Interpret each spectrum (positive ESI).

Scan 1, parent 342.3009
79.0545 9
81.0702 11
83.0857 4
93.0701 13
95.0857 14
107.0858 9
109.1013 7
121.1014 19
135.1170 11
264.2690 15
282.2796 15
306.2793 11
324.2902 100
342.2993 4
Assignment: [M+H]+ of C20H39NO3. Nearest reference: Cer 18:1;O2/2:0; the fit is partial. RT 379 s.
Fragment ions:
m/z 79.0545 C6H7+
m/z 81.0702 C6H9+
m/z 83.0857 C6H11+
m/z 93.0701 C7H9+
m/z 95.0857 C7H11+
m/z 107.0858 C8H11+
m/z 109.1013 C8H13+
m/z 121.1014 C9H13+
m/z 135.1170 C10H15+
m/z 264.2690 C18H34N+ (loss of C2H6O3)
m/z 282.2796 C18H36NO+ (loss of C2H4O2)
m/z 306.2793 C20H36NO+ (loss of 2 H2O)
m/z 324.2902 C20H38NO2+ (loss of H2O)
m/z 342.2993 precursor

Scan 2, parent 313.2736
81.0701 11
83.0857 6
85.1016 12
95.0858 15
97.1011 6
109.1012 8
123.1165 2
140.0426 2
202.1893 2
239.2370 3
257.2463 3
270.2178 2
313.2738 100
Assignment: The ion is C19H37O3+. Class: Glycerolipids. Estimated probability 1.00. RT 382 s.
Fragment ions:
m/z 81.0701 C6H9+
m/z 83.0857 C6H11+
m/z 85.1016 C6H13+
m/z 95.0858 C7H11+
m/z 97.1011 C7H13+
m/z 109.1012 C8H13+
m/z 123.1165 C9H15+ (loss of C10H22O3)
m/z 239.2370 C16H31O+ (loss of C3H6O2)
m/z 313.2738 precursor

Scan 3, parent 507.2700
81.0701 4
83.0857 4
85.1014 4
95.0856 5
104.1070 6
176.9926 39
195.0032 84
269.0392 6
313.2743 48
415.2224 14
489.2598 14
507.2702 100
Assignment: [M+Na]+ of LPG 16:0, C22H45O9P. Estimated probability 0.93. RT 388 s.
Fragment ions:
m/z 81.0701 C6H9+
m/z 83.0857 C6H11+
m/z 85.1014 C6H13+
m/z 95.0856 C7H11+
m/z 176.9926 C3H7NaO5P+
m/z 195.0032 C3H9NaO6P+
m/z 313.2743 C19H37O3+ (loss of C3H8NaO6P)
m/z 415.2224 C19H37NaO6P+ (loss of C3H8O3)
m/z 489.2598 C22H43NaO8P+ (loss of H2O)
m/z 507.2702 precursor

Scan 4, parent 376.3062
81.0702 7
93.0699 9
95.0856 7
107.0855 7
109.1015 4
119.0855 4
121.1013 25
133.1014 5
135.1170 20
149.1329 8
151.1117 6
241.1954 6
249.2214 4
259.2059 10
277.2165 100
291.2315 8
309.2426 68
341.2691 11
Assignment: C20H42NO5+; most likely C20H38O5 as [M+NH4]+. No structure assigned. Class: Fatty Acyls. Estimated probability 0.98. RT 399 s.
Fragment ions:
m/z 81.0702 C6H9+
m/z 93.0699 C7H9+
m/z 95.0856 C7H11+
m/z 107.0855 C8H11+
m/z 109.1015 C8H13+
m/z 119.0855 C9H11+
m/z 121.1013 C9H13+
m/z 133.1014 C10H13+
m/z 135.1170 C10H15+
m/z 149.1329 C11H17+
m/z 151.1117 C10H15O+
m/z 249.2214 C17H29O+ (loss of C3H13NO4)
m/z 259.2059 C18H27O+ (loss of C2H15NO4)
m/z 277.2165 C18H29O2+ (loss of C2H13NO3)
m/z 291.2315 C19H31O2+ (loss of CH11NO3)
m/z 309.2426 C19H33O3+ (loss of CH9NO2)
m/z 341.2691 C20H37O4+ (loss of H2O + NH3)

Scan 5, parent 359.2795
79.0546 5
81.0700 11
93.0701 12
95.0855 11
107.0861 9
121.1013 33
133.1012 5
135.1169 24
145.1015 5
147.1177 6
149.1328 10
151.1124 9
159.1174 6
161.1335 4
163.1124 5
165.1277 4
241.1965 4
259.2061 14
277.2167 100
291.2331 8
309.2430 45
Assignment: C20H39O5+; most likely C20H38O5 as [M+H]+. No structure assigned. Class: Fatty Acyls. Estimated probability 0.96. RT 400 s.
Fragment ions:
m/z 79.0546 C6H7+
m/z 81.0700 C6H9+
m/z 93.0701 C7H9+
m/z 95.0855 C7H11+
m/z 107.0861 C8H11+
m/z 121.1013 C9H13+
m/z 133.1012 C10H13+
m/z 135.1169 C10H15+
m/z 145.1015 C11H13+
m/z 147.1177 C11H15+
m/z 149.1328 C11H17+
m/z 151.1124 C10H15O+
m/z 159.1174 C12H15+
m/z 161.1335 C12H17+ (loss of C8H22O5)
m/z 163.1124 C11H15O+ (loss of C9H24O4)
m/z 165.1277 C11H17O+ (loss of C9H22O4)
m/z 241.1965 C18H25+ (loss of C2H14O5)
m/z 259.2061 C18H27O+ (loss of C2H12O4)
m/z 277.2167 C18H29O2+ (loss of C2H10O3)
m/z 291.2331 C19H31O2+ (loss of CH8O3)
m/z 309.2430 C19H33O3+ (loss of CH6O2)

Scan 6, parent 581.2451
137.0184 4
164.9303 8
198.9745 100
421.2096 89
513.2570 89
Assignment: Not annotated. RT 402 s.

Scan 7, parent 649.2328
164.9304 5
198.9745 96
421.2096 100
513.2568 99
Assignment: Unassigned. RT 403 s.

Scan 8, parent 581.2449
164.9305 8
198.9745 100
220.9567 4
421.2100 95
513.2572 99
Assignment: No confident match or formula. RT 407 s.

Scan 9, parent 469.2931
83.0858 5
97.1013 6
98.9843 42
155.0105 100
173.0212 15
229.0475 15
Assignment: [M+H]+ of LPG O-16:1, C22H45O8P. Estimated probability 0.92. RT 409 s.
Fragment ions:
m/z 83.0858 C6H11+
m/z 97.1013 C7H13+
m/z 98.9843 H4O4P+
m/z 155.0105 C3H8O5P+
m/z 173.0212 C3H10O6P+
m/z 229.0475 C6H14O7P+

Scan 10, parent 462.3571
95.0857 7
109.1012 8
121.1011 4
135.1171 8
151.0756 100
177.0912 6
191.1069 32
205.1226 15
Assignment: C28H48NO4+; most likely C28H44O4 as [M+NH4]+. No structure assigned. Class: Prenol lipids. Estimated probability 0.98. RT 410 s.
Fragment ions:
m/z 95.0857 C7H11+
m/z 109.1012 C8H13+
m/z 121.1011 C9H13+
m/z 135.1171 C10H15+
m/z 151.0756 C9H11O2+
m/z 177.0912 C11H13O2+
m/z 191.1069 C12H15O2+
m/z 205.1226 C13H17O2+

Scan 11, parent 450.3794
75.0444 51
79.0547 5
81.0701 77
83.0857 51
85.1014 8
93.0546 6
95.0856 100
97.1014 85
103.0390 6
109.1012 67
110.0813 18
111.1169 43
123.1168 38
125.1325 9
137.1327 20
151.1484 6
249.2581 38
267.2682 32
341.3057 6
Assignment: C24H52NO6+; most likely C24H48O6 as [M+NH4]+. No structure assigned. Estimated probability 0.94. RT 410 s.
Fragment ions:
m/z 75.0444 C3H7O2+
m/z 79.0547 C6H7+
m/z 81.0701 C6H9+
m/z 83.0857 C6H11+
m/z 85.1014 C6H13+
m/z 93.0546 C3H9O3+
m/z 95.0856 C7H11+
m/z 97.1014 C7H13+
m/z 103.0390 C4H7O3+
m/z 109.1012 C8H13+
m/z 111.1169 C8H15+
m/z 123.1168 C9H15+
m/z 125.1325 C9H17+
m/z 137.1327 C10H17+
m/z 151.1484 C11H19+
m/z 341.3057 C21H41O3+ (loss of C3H11NO3)

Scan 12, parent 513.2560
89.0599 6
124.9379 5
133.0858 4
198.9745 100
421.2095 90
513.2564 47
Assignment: No annotation. RT 411 s.

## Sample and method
Organism or sample type: Mus musculus
Instrument: Q Exactive
Sample metadata: method: LC-MS/MS positive mode, Q Exactive, C18; material: feces; extract: 50% methanol in water
Study: Sex differences in HCC mouse fecal
Repository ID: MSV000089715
